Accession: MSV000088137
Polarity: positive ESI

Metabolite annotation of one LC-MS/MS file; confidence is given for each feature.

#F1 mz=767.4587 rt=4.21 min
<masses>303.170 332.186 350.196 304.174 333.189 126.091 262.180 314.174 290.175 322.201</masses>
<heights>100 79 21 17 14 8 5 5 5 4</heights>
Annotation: Unknown.

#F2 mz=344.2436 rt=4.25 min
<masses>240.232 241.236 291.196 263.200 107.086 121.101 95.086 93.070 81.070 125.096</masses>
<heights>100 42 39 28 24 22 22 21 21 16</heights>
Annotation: Assigned ions: 291.196 C18H27O3+, 240.232 C15H30NO+. The ion is C18H34NO5+. Estimated probability 0.93.

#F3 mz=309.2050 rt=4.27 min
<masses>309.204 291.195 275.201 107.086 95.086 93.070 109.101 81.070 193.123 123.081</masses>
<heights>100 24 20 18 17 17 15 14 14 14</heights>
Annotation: Fragments: 291.195 C18H27O3+, 109.101 C8H13+, 107.086 C8H11+, 95.086 C7H11+, 93.070 C7H9+, 81.070 C6H9+. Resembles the [M+H-H2O]+ spectrum of FA 18:3;O2 (m/z 293.2111); the precursor differs by +O. That gives C18H29O4+. The link is tentative.

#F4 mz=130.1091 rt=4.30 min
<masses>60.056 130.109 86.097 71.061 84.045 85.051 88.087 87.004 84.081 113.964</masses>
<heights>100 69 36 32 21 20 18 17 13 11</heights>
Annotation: Assigned ions: 88.087 C3H10N3+, 71.061 C3H7N2+. Ion C4H12N5+, likely [M+H]+ of C4H11N5; structure open. Class: Organonitrogen compounds. Estimated probability 1.00.

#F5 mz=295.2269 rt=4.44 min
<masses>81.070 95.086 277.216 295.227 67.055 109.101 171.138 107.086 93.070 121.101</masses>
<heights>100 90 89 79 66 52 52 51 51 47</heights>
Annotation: Assigned ions: 277.216 C18H29O2+, 95.086 C7H11+, 81.070 C6H9+. The ion is C18H31O3+. Estimated probability 1.00.

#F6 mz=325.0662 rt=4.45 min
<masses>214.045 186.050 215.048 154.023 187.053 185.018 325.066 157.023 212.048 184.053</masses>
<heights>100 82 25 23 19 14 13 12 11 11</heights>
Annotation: Unknown.

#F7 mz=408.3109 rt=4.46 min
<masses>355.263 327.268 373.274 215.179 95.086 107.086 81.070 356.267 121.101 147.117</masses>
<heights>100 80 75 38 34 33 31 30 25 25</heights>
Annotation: The ion is C24H42NO4+. Class: Steroids and steroid derivatives. Estimated probability 1.00.

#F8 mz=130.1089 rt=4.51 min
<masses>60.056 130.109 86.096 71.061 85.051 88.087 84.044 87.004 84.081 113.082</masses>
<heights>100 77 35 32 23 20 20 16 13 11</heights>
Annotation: Fragment formulas: 113.082 C4H9N4+, 88.087 C3H10N3+, 71.061 C3H7N2+. Ion C4H12N5+, likely [M+H]+ of C4H11N5; structure open. Class: Organonitrogen compounds. Estimated probability 1.00.

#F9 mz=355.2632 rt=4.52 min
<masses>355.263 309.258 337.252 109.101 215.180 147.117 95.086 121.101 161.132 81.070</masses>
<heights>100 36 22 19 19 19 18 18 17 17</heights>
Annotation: Assigned ions: 337.252 C24H33O+, 309.258 C23H33+, 215.180 C16H23+, 147.117 C11H15+, 109.101 C8H13+, 95.086 C7H11+. The ion is C24H35O2+. Class: Steroids and steroid derivatives. Possibly formed in the source. Estimated probability 1.00.

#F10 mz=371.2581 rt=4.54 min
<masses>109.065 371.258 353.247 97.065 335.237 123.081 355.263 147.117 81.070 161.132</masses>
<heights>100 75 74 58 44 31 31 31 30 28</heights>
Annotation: Fragment formulas: 353.247 C24H33O2+, 335.237 C24H31O+, 109.065 C7H9O+, 97.065 C6H9O+. The ion is C24H35O3+. Class: Steroids and steroid derivatives. Estimated probability 1.00.

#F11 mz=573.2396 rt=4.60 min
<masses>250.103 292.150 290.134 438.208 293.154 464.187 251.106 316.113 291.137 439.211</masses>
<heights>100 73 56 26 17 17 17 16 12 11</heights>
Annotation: Main product ions: 292.150 C20H19FN+, 250.103 C17H13FN+. Ion C33H34FN2O6+, likely [M+H]+ of C33H33FN2O6; structure open. Estimated probability 0.97.

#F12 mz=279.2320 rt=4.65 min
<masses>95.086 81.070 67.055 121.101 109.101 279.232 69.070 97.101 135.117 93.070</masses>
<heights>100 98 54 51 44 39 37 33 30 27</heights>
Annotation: The ion is C18H31O2+. Class: Fatty Acyls. Estimated probability 1.00.

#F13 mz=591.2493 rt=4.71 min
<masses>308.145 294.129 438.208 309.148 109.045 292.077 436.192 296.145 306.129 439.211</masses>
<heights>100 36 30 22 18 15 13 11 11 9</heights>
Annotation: Ion C33H36FN2O7+, likely [M+H]+ of C33H35FN2O7; structure open. Estimated probability 0.96.

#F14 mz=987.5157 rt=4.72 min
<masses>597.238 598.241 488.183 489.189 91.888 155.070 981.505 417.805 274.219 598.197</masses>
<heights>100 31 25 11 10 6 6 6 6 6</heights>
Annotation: No annotation.

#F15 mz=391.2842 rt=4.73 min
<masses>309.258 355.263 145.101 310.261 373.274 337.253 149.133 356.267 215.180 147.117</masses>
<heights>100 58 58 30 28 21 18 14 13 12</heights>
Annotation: The precursor loses H2O (water) to 373.274, H4O2 (two waters) to 355.263. 12-Ketolithocholic acid, C24H38O4, [M+H]+, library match (level 2). SMILES CC(CCC(=O)O)C1CCC2C3CCC4CC(O)CCC4(C)C3CC(=O)C12C. Compound class: Lipids and lipid-like molecules / Steroids and steroid derivatives.

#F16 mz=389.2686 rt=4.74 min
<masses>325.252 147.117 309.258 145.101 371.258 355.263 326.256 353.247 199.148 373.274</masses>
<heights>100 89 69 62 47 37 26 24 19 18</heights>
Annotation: Peaks explained: 325.252 C23H33O+, 309.258 C23H33+, 147.117 C11H15+, 145.101 C11H13+. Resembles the [M+H]+ spectrum of 12-Ketolithocholic acid (CC(CCC(=O)O)C1CCC2C3CCC4CC(O)CCC4(C)C3CC(=O)C12C, m/z 391.2843); the precursor differs by -H2. That gives C24H36O4 ([M+H]+). Treat the relationship as a lead only.

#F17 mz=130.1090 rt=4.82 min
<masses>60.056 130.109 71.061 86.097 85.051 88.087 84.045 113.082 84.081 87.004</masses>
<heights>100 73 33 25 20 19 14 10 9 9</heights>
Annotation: Assigned ions: 113.082 C4H9N4+, 88.087 C3H10N3+, 71.061 C3H7N2+. Ion C4H12N5+, likely [M+H]+ of C4H11N5; structure open. Class: Organonitrogen compounds. Estimated probability 1.00.

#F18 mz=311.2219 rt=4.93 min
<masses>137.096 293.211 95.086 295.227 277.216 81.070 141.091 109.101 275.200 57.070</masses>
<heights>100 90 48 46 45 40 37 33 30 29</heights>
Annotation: Fragment formulas: 293.211 C18H29O3+, 137.096 C9H13O+, 95.086 C7H11+, 81.070 C6H9+. The ion is C18H31O4+. Estimated probability 1.00.

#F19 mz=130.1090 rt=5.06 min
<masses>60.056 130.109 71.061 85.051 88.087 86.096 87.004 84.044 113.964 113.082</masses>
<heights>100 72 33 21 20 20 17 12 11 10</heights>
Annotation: Ion C4H12N5+, likely [M+H]+ of C4H11N5; structure open. Class: Organonitrogen compounds. Estimated probability 1.00.

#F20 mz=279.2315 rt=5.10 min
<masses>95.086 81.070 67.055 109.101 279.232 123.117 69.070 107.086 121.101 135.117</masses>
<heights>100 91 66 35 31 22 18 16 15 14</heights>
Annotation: Fragment formulas: 95.086 C7H11+, 81.070 C6H9+, 67.055 C5H7+. The ion is C18H31O2+. Class: Fatty Acyls. Estimated probability 1.00.
